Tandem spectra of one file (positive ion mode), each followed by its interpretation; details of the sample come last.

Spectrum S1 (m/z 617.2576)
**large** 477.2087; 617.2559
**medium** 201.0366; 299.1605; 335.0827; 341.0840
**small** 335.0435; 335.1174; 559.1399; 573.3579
Unknown. Elutes at 6.0 min.

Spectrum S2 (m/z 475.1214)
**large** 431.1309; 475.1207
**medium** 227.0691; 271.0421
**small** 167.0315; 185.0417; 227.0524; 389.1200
Ion C21H24NaO11+, likely [M+Na]+ of C21H24O11; structure open. (p = 0.99). Elutes at 6.1 min.
Chance of each structure for C21H24O11 [M+Na]+: 7-Hydroxybutylidenephthalide 7-(6-malonylglucoside), CCCC=C1OC(=O)c2c(OC3OC(COC(=O)CC(=O)O)C(O)C(O)C3O)cccc21: 0.30; CCCc1cc(=O)oc2cc(OC3OC(COC(=O)CC(=O)O)C(O)C(O)C3O)ccc12 (in silico): 0.03; CCc1cc(=O)oc2cc(C)cc(OC3OC(COC(=O)CC(=O)O)C(O)C(O)C3O)c12 (in silico): 0.03; not listed: 0.64
Peak assignments: 475.1207 = precursor; 431.1309 = C20H24NaO9+ (loss of CO2); 389.1200 = C18H22NaO8+ (loss of C3H2O3); 271.0421 = C9H12NaO8+; 227.0691 = C12H12NaO3+; 227.0524 = C8H12NaO6+; 167.0315 = C6H8NaO4+

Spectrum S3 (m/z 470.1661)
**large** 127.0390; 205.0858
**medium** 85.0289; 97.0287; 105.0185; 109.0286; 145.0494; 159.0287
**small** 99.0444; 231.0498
Ion C21H28NO11+, likely [M+NH4]+ of C21H24O11; structure open. (p = 1.00). Elutes at 6.1 min.
Chance of each structure for C21H24O11 [M+NH4]+: 7-Hydroxybutylidenephthalide 7-(6-malonylglucoside), CCCC=C1OC(=O)c2c(OC3OC(COC(=O)CC(=O)O)C(O)C(O)C3O)cccc21: 0.34; not listed: 0.66
Peak assignments: 231.0498 = C9H11O7+; 205.0858 = C12H13O3+; 159.0287 = C6H7O5+; 145.0494 = C6H9O4+; 127.0390 = C6H7O3+; 109.0286 = C6H5O2+; 105.0185 = C3H5O4+; 99.0444 = C5H7O2+; 97.0287 = C5H5O2+; 85.0289 = C4H5O2+

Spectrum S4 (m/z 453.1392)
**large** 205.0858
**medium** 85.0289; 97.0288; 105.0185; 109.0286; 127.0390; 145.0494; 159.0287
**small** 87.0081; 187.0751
Composition C21H25O11+; not identified further. (p = 1.00). Elutes at 6.1 min.
Peak assignments: 205.0858 = C12H13O3+; 187.0751 = C12H11O2+; 159.0287 = C6H7O5+; 145.0494 = C6H9O4+; 127.0390 = C6H7O3+; 109.0286 = C6H5O2+; 105.0185 = C3H5O4+; 97.0288 = C5H5O2+; 87.0081 = C3H3O3+; 85.0289 = C4H5O2+

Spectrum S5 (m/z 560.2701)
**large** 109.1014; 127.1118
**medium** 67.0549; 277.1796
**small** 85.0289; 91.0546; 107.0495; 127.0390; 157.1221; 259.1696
Ion C26H42NO12+, likely [M+NH4]+ of C26H38O12; structure open. (p = 0.97). Elutes at 6.1 min.
Peak assignments: 277.1796 = C17H25O3+; 259.1696 = C17H23O2+; 157.1221 = C9H17O2+; 127.1118 = C8H15O+; 127.0390 = C6H7O3+; 109.1014 = C8H13+; 107.0495 = C7H7O+; 91.0546 = C7H7+; 85.0289 = C4H5O2+; 67.0549 = C5H7+

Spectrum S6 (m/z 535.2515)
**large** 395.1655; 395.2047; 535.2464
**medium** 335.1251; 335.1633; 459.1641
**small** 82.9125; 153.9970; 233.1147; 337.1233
Unknown. Elutes at 6.1 min.

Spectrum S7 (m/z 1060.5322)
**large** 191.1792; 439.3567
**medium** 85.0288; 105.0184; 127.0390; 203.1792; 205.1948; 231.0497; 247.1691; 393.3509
Ion C51H82NO22+, likely [M+NH4]+ of C51H78O22; structure open. Likely class: Prenol lipids. (p = 0.98). Elutes at 6.1 min.
Peak assignments: 439.3567 = C30H47O2+; 393.3509 = C29H45+; 247.1691 = C16H23O2+; 231.0497 = C9H11O7+; 205.1948 = C15H25+; 203.1792 = C15H23+; 191.1792 = C14H23+; 127.0390 = C6H7O3+; 105.0184 = C3H5O4+; 85.0288 = C4H5O2+

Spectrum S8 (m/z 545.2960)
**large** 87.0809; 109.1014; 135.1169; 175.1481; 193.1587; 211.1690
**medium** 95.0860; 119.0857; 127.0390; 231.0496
Composition C27H45O11+; not identified further. (p = 0.97). Elutes at 6.2 min.
Peak assignments: 231.0496 = C9H11O7+; 211.1690 = C13H23O2+; 193.1587 = C13H21O+; 175.1481 = C13H19+; 135.1169 = C10H15+; 127.0390 = C6H7O3+; 119.0857 = C9H11+; 109.1014 = C8H13+; 95.0860 = C7H11+; 87.0809 = C5H11O+

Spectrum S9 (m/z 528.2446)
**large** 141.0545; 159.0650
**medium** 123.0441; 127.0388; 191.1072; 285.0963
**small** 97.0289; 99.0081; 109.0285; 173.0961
Ion C25H38NO11+, likely [M+NH4]+ of C25H34O11; structure open. (p = 0.99). Elutes at 6.3 min.
Peak assignments: 285.0963 = C13H17O7+; 191.1072 = C12H15O2+; 173.0961 = C12H13O+; 159.0650 = C7H11O4+; 141.0545 = C7H9O3+; 127.0388 = C6H7O3+; 123.0441 = C7H7O2+; 109.0285 = C6H5O2+; 99.0081 = C4H3O3+; 97.0289 = C5H5O2+

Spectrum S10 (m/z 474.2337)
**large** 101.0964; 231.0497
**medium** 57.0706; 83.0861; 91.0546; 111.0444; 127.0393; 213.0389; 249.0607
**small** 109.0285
Ion C22H36NO10+, likely [M+NH4]+ of C22H32O10; structure open. (p = 0.97). Elutes at 6.4 min.
Peak assignments: 249.0607 = C9H13O8+; 231.0497 = C9H11O7+; 213.0389 = C9H9O6+; 127.0393 = C6H7O3+; 111.0444 = C6H7O2+; 109.0285 = C6H5O2+; 101.0964 = C6H13O+; 91.0546 = C7H7+; 83.0861 = C6H11+; 57.0706 = C4H9+

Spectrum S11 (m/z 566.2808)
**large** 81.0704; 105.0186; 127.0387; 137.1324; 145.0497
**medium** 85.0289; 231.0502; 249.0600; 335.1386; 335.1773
Ion C25H44NO13+, likely [M+NH4]+ of C25H40O13; structure open. (p = 0.94). Elutes at 6.4 min.
Peak assignments: 249.0600 = C9H13O8+; 231.0502 = C9H11O7+; 145.0497 = C6H9O4+; 137.1324 = C10H17+; 127.0387 = C6H7O3+; 105.0186 = C3H5O4+; 85.0289 = C4H5O2+; 81.0704 = C6H9+

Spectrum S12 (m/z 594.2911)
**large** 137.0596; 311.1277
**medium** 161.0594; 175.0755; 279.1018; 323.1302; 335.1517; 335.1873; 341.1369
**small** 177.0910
Composition C30H44NO11+; not identified further. (p = 0.98). Elutes at 6.6 min.
Peak assignments: 335.1873 = C22H25NO2+•; 323.1302 = C23H17NO+•; 311.1277 = C19H19O4+; 279.1018 = C18H15O3+; 177.0910 = C11H13O2+; 175.0755 = C11H11O2+; 161.0594 = C10H9O2+; 137.0596 = C8H9O2+

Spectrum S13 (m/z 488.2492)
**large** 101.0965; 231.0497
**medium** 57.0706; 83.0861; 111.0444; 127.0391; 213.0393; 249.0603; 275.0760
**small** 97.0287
Ion C23H38NO10+, likely [M+NH4]+ of C23H34O10; structure open. (p = 0.91). Elutes at 6.6 min.
Peak assignments: 275.0760 = C11H15O8+; 249.0603 = C9H13O8+; 231.0497 = C9H11O7+; 213.0393 = C9H9O6+; 127.0391 = C6H7O3+; 111.0444 = C6H7O2+; 101.0965 = C6H13O+; 97.0287 = C5H5O2+; 83.0861 = C6H11+; 57.0706 = C4H9+

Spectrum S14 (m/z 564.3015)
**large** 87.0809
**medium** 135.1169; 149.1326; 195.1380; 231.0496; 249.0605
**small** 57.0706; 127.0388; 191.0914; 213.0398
Ion C26H46NO12+, likely [M+NH4]+ of C26H42O12; structure open. (p = 0.99). Elutes at 6.8 min.
Peak assignments: 249.0605 = C9H13O8+; 231.0496 = C9H11O7+; 213.0398 = C9H9O6+; 195.1380 = C12H19O2+; 191.0914 = C8H15O5+; 149.1326 = C11H17+; 135.1169 = C10H15+; 127.0388 = C6H7O3+; 87.0809 = C5H11O+; 57.0706 = C4H9+

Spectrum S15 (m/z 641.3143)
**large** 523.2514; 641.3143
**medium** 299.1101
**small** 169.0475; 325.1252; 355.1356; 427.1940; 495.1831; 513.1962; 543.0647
Ion C30H50NaO13+, likely [M+Na]+ of C30H50O13; structure open. (p = 0.91). Elutes at 7.0 min.
Peak assignments: 641.3143 = precursor; 523.2514 = C25H40NaO10+; 427.1940 = C19H32NaO9+; 325.1252 = C14H22NaO7+; 299.1101 = C12H20NaO7+; 169.0475 = C6H10NaO4+

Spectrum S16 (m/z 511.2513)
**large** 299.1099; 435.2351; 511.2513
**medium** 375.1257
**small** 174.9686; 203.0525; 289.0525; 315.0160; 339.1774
Ion C24H40NaO10+, likely [M+Na]+ of C24H40O10; structure open. (p = 0.99). Elutes at 7.1 min.
Peak assignments: 511.2513 = precursor; 435.2351 = C22H36NaO7+ (loss of C2H4O3); 375.1257 = C14H24NaO10+; 339.1774 = C16H28NaO6+; 299.1099 = C12H20NaO7+

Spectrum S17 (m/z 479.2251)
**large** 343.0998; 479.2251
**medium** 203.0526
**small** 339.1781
Ion C23H36NaO9+, likely [M+Na]+ of C23H36O9; structure open. (p = 0.96). Elutes at 7.1 min.
Peak assignments: 479.2251 = precursor; 343.0998 = C13H20NaO9+; 339.1781 = C16H28NaO6+; 203.0526 = C6H12NaO6+

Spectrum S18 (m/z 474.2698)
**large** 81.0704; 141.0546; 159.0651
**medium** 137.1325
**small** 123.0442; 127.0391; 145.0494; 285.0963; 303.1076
Ion C23H40NO9+, likely [M+NH4]+ of C23H36O9; structure open. (p = 0.97). Elutes at 7.1 min.
Peak assignments: 303.1076 = C13H19O8+; 285.0963 = C13H17O7+; 159.0651 = C7H11O4+; 145.0494 = C6H9O4+; 141.0546 = C7H9O3+; 137.1325 = C10H17+; 127.0391 = C6H7O3+; 123.0442 = C7H7O2+; 81.0704 = C6H9+

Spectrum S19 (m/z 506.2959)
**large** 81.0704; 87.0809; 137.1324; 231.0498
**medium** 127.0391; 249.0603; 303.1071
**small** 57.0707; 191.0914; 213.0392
Ion C24H44NO10+, likely [M+NH4]+ of C24H40O10; structure open. (p = 0.99). Elutes at 7.1 min.
Peak assignments: 303.1071 = C13H19O8+; 249.0603 = C9H13O8+; 231.0498 = C9H11O7+; 213.0392 = C9H9O6+; 191.0914 = C8H15O5+; 137.1324 = C10H17+; 127.0391 = C6H7O3+; 87.0809 = C5H11O+; 81.0704 = C6H9+; 57.0707 = C4H9+

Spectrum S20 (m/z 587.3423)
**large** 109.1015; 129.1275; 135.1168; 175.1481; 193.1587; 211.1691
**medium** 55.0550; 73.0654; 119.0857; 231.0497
Composition C30H51O11+; not identified further. (p = 0.93). Elutes at 7.3 min.
Peak assignments: 231.0497 = C9H11O7+; 211.1691 = C13H23O2+; 193.1587 = C13H21O+; 175.1481 = C13H19+; 135.1168 = C10H15+; 129.1275 = C8H17O+; 119.0857 = C9H11+; 109.1015 = C8H13+; 73.0654 = C4H9O+; 55.0550 = C4H7+

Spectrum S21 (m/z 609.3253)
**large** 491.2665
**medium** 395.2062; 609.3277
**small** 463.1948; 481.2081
Composition C30H50NaO11+; not identified further. This ion alone may not settle the call. (p = 0.91). Elutes at 7.3 min.
Peak assignments: 609.3277 = precursor; 491.2665 = C27H39O8+; 463.1948 = C22H32NaO9+; 395.2062 = C21H31O7+

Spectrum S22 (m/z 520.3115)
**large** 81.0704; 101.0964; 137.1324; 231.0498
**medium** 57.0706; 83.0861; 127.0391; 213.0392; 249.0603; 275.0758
Ion C25H46NO10+, likely [M+NH4]+ of C25H42O10; structure open. (p = 0.99). Elutes at 7.5 min.
Peak assignments: 275.0758 = C11H15O8+; 249.0603 = C9H13O8+; 231.0498 = C9H11O7+; 213.0392 = C9H9O6+; 137.1324 = C10H17+; 127.0391 = C6H7O3+; 101.0964 = C6H13O+; 83.0861 = C6H11+; 81.0704 = C6H9+; 57.0706 = C4H9+

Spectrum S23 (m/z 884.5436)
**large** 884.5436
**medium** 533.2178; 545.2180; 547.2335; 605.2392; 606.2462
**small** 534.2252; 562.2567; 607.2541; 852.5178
No confident match or formula. Elutes at 7.7 min.

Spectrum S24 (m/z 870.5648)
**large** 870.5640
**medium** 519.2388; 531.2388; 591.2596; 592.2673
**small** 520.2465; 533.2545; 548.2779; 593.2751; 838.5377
Unknown. Elutes at 7.8 min.

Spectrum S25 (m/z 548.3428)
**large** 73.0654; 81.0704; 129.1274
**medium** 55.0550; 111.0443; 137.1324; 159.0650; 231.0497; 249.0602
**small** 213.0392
Ion C27H50NO10+, likely [M+NH4]+ of C27H46O10; structure open. (p = 0.98). Elutes at 7.8 min.
Peak assignments: 249.0602 = C9H13O8+; 231.0497 = C9H11O7+; 213.0392 = C9H9O6+; 159.0650 = C7H11O4+; 137.1324 = C10H17+; 129.1274 = C8H17O+; 111.0443 = C6H7O2+; 81.0704 = C6H9+; 73.0654 = C4H9O+; 55.0550 = C4H7+

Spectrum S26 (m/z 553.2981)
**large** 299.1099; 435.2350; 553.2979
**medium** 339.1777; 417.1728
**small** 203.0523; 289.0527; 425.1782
Ion C27H46NaO10+, likely [M+Na]+ of C27H46O10; structure open. This ion alone may not settle the call. (p = 0.91). Elutes at 7.8 min.
Peak assignments: 553.2979 = precursor; 435.2350 = C22H36NaO7+; 425.1782 = C19H30NaO9+; 417.1728 = C17H30NaO10+; 339.1777 = C16H28NaO6+; 299.1099 = C12H20NaO7+; 289.0527 = C9H14NaO9+; 203.0523 = C6H12NaO6+

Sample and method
Sample origin: Levisticum officinale
MS platform: Orbitrap Fusion
Setting: botanical garden, adult live plants
Material: leaf
Title: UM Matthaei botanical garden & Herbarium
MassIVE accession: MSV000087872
